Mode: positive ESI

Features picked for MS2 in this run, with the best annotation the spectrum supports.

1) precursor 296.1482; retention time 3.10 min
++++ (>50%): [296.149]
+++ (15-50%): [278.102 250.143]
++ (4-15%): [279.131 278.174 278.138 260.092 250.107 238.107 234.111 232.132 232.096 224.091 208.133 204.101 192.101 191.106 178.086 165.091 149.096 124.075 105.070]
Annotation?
C15H22NO5+; most likely C15H21NO5 as [M+H]+. No structure assigned. Estimated probability 0.90.
Peak assignments: 105.070 C8H9+; 124.075 C7H10NO+; 149.096 C10H13O+; 165.091 C10H13O2+; 178.086 C10H12NO2+; 191.106 C12H15O2+; 192.101 C11H14NO2+; 204.101 C12H14NO2+ (C3H8O3 lost); 208.133 C12H18NO2+ (C3H4O3 lost); 224.091 C11H14NO4+ (C4H8O lost); 232.096 C13H14NO3+ (C2H8O2 lost); 232.132 C14H18NO2+ (CH2O2 + H2O lost); 234.111 C13H16NO3+ (C2H6O2 lost); 238.107 C12H16NO4+ (C3H6O lost); 250.107 C13H16NO4+ (C2H6O lost); 250.143 C14H20NO3+ (CH2O2 lost); 278.138 C15H20NO4+ (H2O lost); 296.149 C15H22NO5+ precursor

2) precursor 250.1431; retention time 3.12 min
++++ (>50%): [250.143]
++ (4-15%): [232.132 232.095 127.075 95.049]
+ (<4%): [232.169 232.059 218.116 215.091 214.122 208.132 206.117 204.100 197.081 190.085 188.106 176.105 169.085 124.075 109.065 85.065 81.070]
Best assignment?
Composition C14H20NO3+; not identified further. Estimated probability 0.99.
Peak assignments: 81.070 C6H9+; 85.065 C5H9O+; 95.049 C6H7O+; 109.065 C7H9O+; 124.075 C7H10NO+; 127.075 C7H11O2+; 169.085 C9H13O3+ (C5H7N lost); 188.106 C12H14NO+ (C2H6O2 lost); 190.085 C11H12NO2+ (C3H8O lost); 204.100 C12H14NO2+ (C2H6O lost); 206.117 C12H16NO2+ (C2H4O lost); 208.132 C12H18NO2+ (C2H2O lost); 214.122 C14H16NO+ (2 H2O lost); 218.116 C13H16NO2+ (CH4O lost); 232.132 C14H18NO2+ (H2O lost); 250.143 C14H20NO3+ precursor

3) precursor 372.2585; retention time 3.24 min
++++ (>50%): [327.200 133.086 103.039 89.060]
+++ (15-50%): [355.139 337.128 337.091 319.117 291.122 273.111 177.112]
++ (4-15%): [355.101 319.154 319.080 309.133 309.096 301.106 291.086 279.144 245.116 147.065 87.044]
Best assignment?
C16H38NO8+; most likely C16H34O8 as [M+NH4]+. No structure assigned. Likely class: Organooxygen compounds. Estimated probability 0.91.
Peak assignments: 87.044 C4H7O2+; 89.060 C4H9O2+; 103.039 C4H7O3+; 147.065 C6H11O4+; 177.112 C8H17O4+; 327.200 C14H31O8+ (C2H7N lost)
Chance of each structure for C16H34O8 [M+NH4]+: 20% CCOCCOCCOCCOCCOCCOCCOCCO; 80% not listed

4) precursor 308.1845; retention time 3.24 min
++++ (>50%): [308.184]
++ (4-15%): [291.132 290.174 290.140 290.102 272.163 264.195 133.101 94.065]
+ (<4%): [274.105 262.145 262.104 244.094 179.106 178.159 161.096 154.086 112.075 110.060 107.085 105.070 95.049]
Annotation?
Composition C17H26NO4+; not identified further. Estimated probability 0.99.
Peak assignments: 94.065 C6H8N+; 95.049 C6H7O+; 105.070 C8H9+; 107.085 C8H11+; 110.060 C6H8NO+; 112.075 C6H10NO+; 154.086 C8H12NO2+; 161.096 C11H13O+; 178.159 C12H20N+; 179.106 C11H15O2+; 264.195 C16H26NO2+ (CO2 lost); 272.163 C17H22NO2+ (2 H2O lost); 290.174 C17H24NO3+ (H2O lost); 308.184 C17H26NO4+ precursor

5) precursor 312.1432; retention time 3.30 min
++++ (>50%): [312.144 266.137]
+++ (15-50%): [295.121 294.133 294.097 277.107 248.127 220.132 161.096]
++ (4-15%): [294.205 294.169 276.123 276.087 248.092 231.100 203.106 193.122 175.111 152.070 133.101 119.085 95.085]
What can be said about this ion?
C15H22NO6+; most likely C15H21NO6 as [M+H]+. No structure assigned. Estimated probability 0.98.
Peak assignments: 95.085 C7H11+; 119.085 C9H11+; 152.070 C8H10NO2+; 161.096 C11H13O+; 175.111 C12H15O+; 193.122 C12H17O2+; 203.106 C13H15O2+; 220.132 C13H18NO2+ (C2H4O4 lost); 231.100 C14H15O3+ (CH7NO3 lost); 248.092 C13H14NO4+ (C2H8O2 lost); 248.127 C14H18NO3+ (CH2O2 + H2O lost); 266.137 C14H20NO4+ (CH2O2 lost); 276.123 C15H18NO4+ (2 H2O lost); 277.107 C15H17O5+ (H2O + NH3 lost); 294.133 C15H20NO5+ (H2O lost); 312.144 C15H22NO6+ precursor
Chance of each structure for C15H21NO6 [M+H]+: 11% Domoic acid, CC(=CC=CC(C)C(=O)O)C1CNC(C(=O)O)C1CC(=O)O; 89% not listed

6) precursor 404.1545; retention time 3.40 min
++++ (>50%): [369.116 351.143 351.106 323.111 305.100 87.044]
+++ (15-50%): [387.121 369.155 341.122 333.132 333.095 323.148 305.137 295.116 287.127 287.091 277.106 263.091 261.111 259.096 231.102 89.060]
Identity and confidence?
C17H26NO10+; most likely C17H22O10 as [M+NH4]+. No structure assigned. Estimated probability 0.99.
Peak assignments: 87.044 C4H7O2+; 89.060 C4H9O2+; 231.102 C14H15O3+; 259.096 C15H15O4+; 261.111 C15H17O4+; 263.091 C14H15O5+; 277.106 C15H17O5+; 287.091 C16H15O5+; 295.116 C15H19O6+; 305.100 C16H17O6+ (CH9NO4 lost); 323.111 C16H19O7+ (CH7NO3 lost); 333.095 C17H17O7+ (H9NO3 lost); 341.122 C16H21O8+ (CH5NO2 lost); 351.106 C17H19O8+ (2 H2O + NH3 lost); 369.116 C17H21O9+ (H2O + NH3 lost)

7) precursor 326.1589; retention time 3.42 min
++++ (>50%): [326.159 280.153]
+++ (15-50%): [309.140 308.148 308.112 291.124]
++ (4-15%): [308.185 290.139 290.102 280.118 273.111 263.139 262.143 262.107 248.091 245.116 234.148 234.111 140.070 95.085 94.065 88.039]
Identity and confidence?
C16H24NO6+; most likely C16H23NO6 as [M+H]+. No structure assigned. Estimated probability 0.96.
Peak assignments: 88.039 C3H6NO2+; 94.065 C6H8N+; 95.085 C7H11+; 140.070 C7H10NO2+; 234.111 C13H16NO3+ (C3H8O3 lost); 234.148 C14H20NO2+ (C2H4O4 lost); 245.116 C15H17O3+ (CH7NO3 lost); 248.091 C13H14NO4+ (C3H10O2 lost); 262.107 C14H16NO4+ (C2H8O2 lost); 262.143 C15H20NO3+ (CH2O2 + H2O lost); 273.111 C16H17O4+ (2 H2O + NH3 lost); 280.118 C14H18NO5+ (C2H6O lost); 280.153 C15H22NO4+ (CH2O2 lost); 290.139 C16H20NO4+ (2 H2O lost); 308.148 C16H22NO5+ (H2O lost); 326.159 C16H24NO6+ precursor

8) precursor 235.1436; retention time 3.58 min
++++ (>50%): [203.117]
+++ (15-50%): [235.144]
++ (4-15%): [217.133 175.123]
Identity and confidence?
Composition C13H19N2O2+; not identified further. Estimated probability 1.00.
Peak assignments: 175.123 C11H15N2+ (C2H4O2 lost); 203.117 C12H15N2O+ (CH4O lost); 217.133 C13H17N2O+ (H2O lost); 235.144 C13H19N2O2+ precursor

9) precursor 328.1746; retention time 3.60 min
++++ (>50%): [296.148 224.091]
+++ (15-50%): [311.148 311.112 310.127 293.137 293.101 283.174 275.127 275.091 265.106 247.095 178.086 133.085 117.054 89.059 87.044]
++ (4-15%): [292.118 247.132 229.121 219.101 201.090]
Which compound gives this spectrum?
Composition C16H26NO6+; not identified further. Estimated probability 0.98.
Peak assignments: 87.044 C4H7O2+; 89.059 C4H9O2+; 117.054 C5H9O3+; 178.086 C10H12NO2+; 201.090 C13H13O2+; 219.101 C13H15O3+; 224.091 C11H14NO4+; 229.121 C15H17O2+ (CH9NO4 lost); 247.095 C14H15O4+ (C2H11NO2 lost); 247.132 C15H19O3+ (CH7NO3 lost); 265.106 C14H17O5+ (C2H9NO lost); 275.127 C16H19O4+ (2 H2O + NH3 lost); 293.137 C16H21O5+ (H2O + NH3 lost); 296.148 C15H22NO5+ (CH4O lost); 311.148 C16H23O6+ (NH3 lost)

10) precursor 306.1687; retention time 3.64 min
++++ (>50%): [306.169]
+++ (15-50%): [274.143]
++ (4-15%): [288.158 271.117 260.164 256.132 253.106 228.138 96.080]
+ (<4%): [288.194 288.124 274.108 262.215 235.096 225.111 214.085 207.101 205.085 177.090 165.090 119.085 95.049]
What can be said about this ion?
C17H24NO4+; most likely C17H23NO4 as [M+H]+. No structure assigned. Estimated probability 0.86.
Peak assignments: 95.049 C6H7O+; 96.080 C6H10N+; 119.085 C9H11+; 165.090 C10H13O2+; 177.090 C11H13O2+; 205.085 C12H13O3+; 207.101 C12H15O3+ (C5H9NO lost); 225.111 C12H17O4+ (C5H7N lost); 228.138 C15H18NO+ (C2H6O3 lost); 235.096 C13H15O4+ (C4H9N lost); 256.132 C16H18NO2+ (CH6O2 lost); 260.164 C16H22NO2+ (CH2O2 lost); 274.143 C16H20NO3+ (CH4O lost); 288.158 C17H22NO3+ (H2O lost); 306.169 C17H24NO4+ precursor

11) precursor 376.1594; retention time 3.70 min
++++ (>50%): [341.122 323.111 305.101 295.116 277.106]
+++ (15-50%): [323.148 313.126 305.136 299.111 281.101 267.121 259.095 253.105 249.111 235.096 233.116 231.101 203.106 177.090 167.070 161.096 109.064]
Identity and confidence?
C16H26NO9+; most likely C16H22O9 as [M+NH4]+. No structure assigned. Estimated probability 0.97.
Peak assignments: 109.064 C7H9O+; 161.096 C11H13O+; 167.070 C9H11O3+; 177.090 C11H13O2+; 203.106 C13H15O2+; 231.101 C14H15O3+; 233.116 C14H17O3+; 235.096 C13H15O4+; 249.111 C14H17O4+; 253.105 C13H17O5+; 259.095 C15H15O4+; 267.121 C14H19O5+; 277.106 C15H17O5+ (CH9NO4 lost); 281.101 C14H17O6+ (C2H9NO3 lost); 295.116 C15H19O6+ (CH7NO3 lost); 299.111 C14H19O7+ (C2H7NO2 lost); 305.101 C16H17O6+ (H9NO3 lost); 313.126 C15H21O7+ (CH5NO2 lost); 323.111 C16H19O7+ (2 H2O + NH3 lost); 341.122 C16H21O8+ (H2O + NH3 lost)

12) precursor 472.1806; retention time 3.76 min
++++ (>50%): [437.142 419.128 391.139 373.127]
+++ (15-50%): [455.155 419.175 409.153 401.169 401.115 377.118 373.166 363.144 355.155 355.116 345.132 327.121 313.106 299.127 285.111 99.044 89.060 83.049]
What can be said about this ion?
C21H30NO11+; most likely C21H26O11 as [M+NH4]+. No structure assigned. Estimated probability 0.96.
Peak assignments: 83.049 C5H7O+; 89.060 C4H9O2+; 99.044 C5H7O2+; 299.127 C18H19O4+; 313.106 C18H17O5+; 327.121 C19H19O5+; 345.132 C19H21O6+; 355.116 C20H19O6+; 363.144 C19H23O7+; 373.127 C20H21O7+ (CH9NO4 lost); 391.139 C20H23O8+ (CH7NO3 lost); 437.142 C21H25O10+ (H2O + NH3 lost); 455.155 C21H27O11+ (NH3 lost)

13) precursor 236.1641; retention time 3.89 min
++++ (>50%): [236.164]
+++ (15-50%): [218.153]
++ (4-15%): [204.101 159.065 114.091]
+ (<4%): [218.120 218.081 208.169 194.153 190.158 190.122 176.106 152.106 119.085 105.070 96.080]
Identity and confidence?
Composition C14H22NO2+; not identified further. Estimated probability 1.00.
Peak assignments: 96.080 C6H10N+; 105.070 C8H9+; 114.091 C6H12NO+; 119.085 C9H11+; 152.106 C9H14NO+ (C5H8O lost); 176.106 C11H14NO+ (C3H8O lost); 190.122 C12H16NO+ (C2H6O lost); 190.158 C13H20N+ (CH2O2 lost); 194.153 C12H20NO+ (C2H2O lost); 208.169 C13H22NO+ (CO lost); 218.153 C14H20NO+ (H2O lost); 236.164 C14H22NO2+ precursor

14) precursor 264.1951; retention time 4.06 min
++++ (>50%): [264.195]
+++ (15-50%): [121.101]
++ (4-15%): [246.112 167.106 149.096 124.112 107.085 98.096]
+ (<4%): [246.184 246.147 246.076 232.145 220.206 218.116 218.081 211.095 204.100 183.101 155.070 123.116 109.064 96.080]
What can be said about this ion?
Composition C16H26NO2+; not identified further. Estimated probability 1.00.
Peak assignments: 96.080 C6H10N+; 98.096 C6H12N+; 107.085 C8H11+; 109.064 C7H9O+; 123.116 C9H15+; 124.112 C8H14N+; 149.096 C10H13O+; 167.106 C10H15O2+ (C6H11N lost); 220.206 C15H26N+ (CO2 lost); 232.145 C15H20O2+•; 246.184 C16H24NO+ (H2O lost); 264.195 C16H26NO2+ precursor

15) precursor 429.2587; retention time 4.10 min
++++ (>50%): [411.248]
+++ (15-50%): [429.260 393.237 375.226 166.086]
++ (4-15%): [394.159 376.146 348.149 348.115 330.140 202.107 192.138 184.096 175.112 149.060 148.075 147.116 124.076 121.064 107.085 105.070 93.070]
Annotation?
C21H37N2O7+; most likely C21H36N2O7 as [M+H]+. No structure assigned. Estimated probability 0.96.
Peak assignments: 93.070 C7H9+; 105.070 C8H9+; 107.085 C8H11+; 121.064 C8H9O+; 124.076 C7H10NO+; 147.116 C11H15+; 148.075 C9H10NO+; 149.060 C9H9O2+; 166.086 C9H12NO2+; 175.112 C12H15O+; 184.096 C9H14NO3+; 192.138 C12H18NO+; 202.107 C9H16NO4+; 375.226 C21H31N2O4+ (3 H2O lost); 393.237 C21H33N2O5+ (2 H2O lost); 411.248 C21H35N2O6+ (H2O lost); 429.260 C21H37N2O7+ precursor

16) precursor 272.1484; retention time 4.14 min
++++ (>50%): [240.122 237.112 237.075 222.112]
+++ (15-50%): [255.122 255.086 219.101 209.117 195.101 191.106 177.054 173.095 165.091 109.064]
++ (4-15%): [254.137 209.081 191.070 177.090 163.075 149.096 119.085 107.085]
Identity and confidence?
Composition C13H22NO5+; not identified further. Estimated probability 1.00.
Peak assignments: 107.085 C8H11+; 109.064 C7H9O+; 119.085 C9H11+; 149.096 C10H13O+; 163.075 C10H11O2+; 165.091 C10H13O2+; 173.095 C12H13O+ (CH9NO4 lost); 177.054 C10H9O3+ (C3H13NO2 lost); 177.090 C11H13O2+ (C2H9NO3 lost); 191.070 C11H11O3+ (C2H11NO2 lost); 191.106 C12H15O2+ (CH7NO3 lost); 195.101 C11H15O3+ (C2H7NO2 lost); 209.081 C11H13O4+ (C2H9NO lost); 209.117 C12H17O3+ (CH5NO2 lost); 219.101 C13H15O3+ (2 H2O + NH3 lost); 222.112 C12H16NO3+ (CH6O2 lost); 237.112 C13H17O4+ (H2O + NH3 lost); 240.122 C12H18NO4+ (CH4O lost); 254.137 C13H20NO4+ (H2O lost); 255.122 C13H19O5+ (NH3 lost)

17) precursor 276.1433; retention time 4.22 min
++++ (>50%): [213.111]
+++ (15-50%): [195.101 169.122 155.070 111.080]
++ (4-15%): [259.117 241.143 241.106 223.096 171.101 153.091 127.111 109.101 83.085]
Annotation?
Composition C12H22NO6+; not identified further. Estimated probability 1.00.
Peak assignments: 83.085 C6H11+; 109.101 C8H13+; 111.080 C7H11O+; 127.111 C8H15O+; 153.091 C9H13O2+; 155.070 C8H11O3+; 169.122 C10H17O2+; 171.101 C9H15O3+; 195.101 C11H15O3+ (CH7NO3 lost); 213.111 C11H17O4+ (CH5NO2 lost); 223.096 C12H15O4+ (2 H2O + NH3 lost); 241.106 C12H17O5+ (H2O + NH3 lost); 259.117 C12H19O6+ (NH3 lost)

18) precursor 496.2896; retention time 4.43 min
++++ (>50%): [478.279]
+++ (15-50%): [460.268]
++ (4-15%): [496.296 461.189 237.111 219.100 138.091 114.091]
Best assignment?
Composition C26H42NO8+; not identified further. Estimated probability 1.00.
Peak assignments: 114.091 C6H12NO+; 138.091 C8H12NO+; 219.100 C13H15O3+; 237.111 C13H17O4+; 460.268 C26H38NO6+ (2 H2O lost); 478.279 C26H40NO7+ (H2O lost)

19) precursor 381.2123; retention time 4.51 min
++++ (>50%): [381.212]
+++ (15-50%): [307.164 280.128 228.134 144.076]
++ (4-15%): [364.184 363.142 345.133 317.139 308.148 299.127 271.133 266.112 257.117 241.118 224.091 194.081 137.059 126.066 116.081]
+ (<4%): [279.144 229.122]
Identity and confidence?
Ion formula probably C18H29N4O5+. Estimated probability 0.72.
Peak assignments: 116.081 C4H10N3O+; 126.066 C5H8N3O+; 137.059 C8H9O2+; 144.076 C5H10N3O2+; 194.081 C10H12NO3+; 224.091 C11H14NO4+; 228.134 C10H18N3O3+; 229.122 C15H17O2+; 241.118 C11H17N2O4+; 257.117 C16H17O3+; 266.112 C12H16N3O4+; 279.144 C13H19N4O3+; 280.128 C13H18N3O4+; 299.127 C16H17N3O3+•; 307.164 C16H23N2O4+ (C2H6N2O lost); 308.148 C16H22NO5+ (C2H7N3 lost); 381.212 C18H29N4O5+ precursor

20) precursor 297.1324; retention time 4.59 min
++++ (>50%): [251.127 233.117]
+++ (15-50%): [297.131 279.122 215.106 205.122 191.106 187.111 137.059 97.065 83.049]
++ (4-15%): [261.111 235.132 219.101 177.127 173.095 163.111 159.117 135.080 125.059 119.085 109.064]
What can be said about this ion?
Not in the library, but it fragments like a known compound (CC1C(=O)OC2C1CCC1(C)C(=O)C(=O)C(O)C(C)C21) offset by +15.9949 = +O. That gives C15H20O6 ([M+H]+). The scaffold is a hypothesis.
Peak assignments: 83.049 C5H7O+; 97.065 C6H9O+; 109.064 C7H9O+; 119.085 C9H11+; 125.059 C7H9O2+; 135.080 C9H11O+; 163.111 C11H15O+; 173.095 C12H13O+; 177.127 C12H17O+; 187.111 C13H15O+; 191.106 C12H15O2+; 205.122 C13H17O2+ (C2H4O4 lost); 215.106 C14H15O2+ (CH6O4 lost); 233.117 C14H17O3+ (CH2O2 + H2O lost); 235.132 C14H19O3+ (CH2O3 lost); 251.127 C14H19O4+ (CH2O2 lost); 261.111 C15H17O4+ (2 H2O lost); 279.122 C15H19O5+ (H2O lost); 297.131 C15H21O6+ precursor
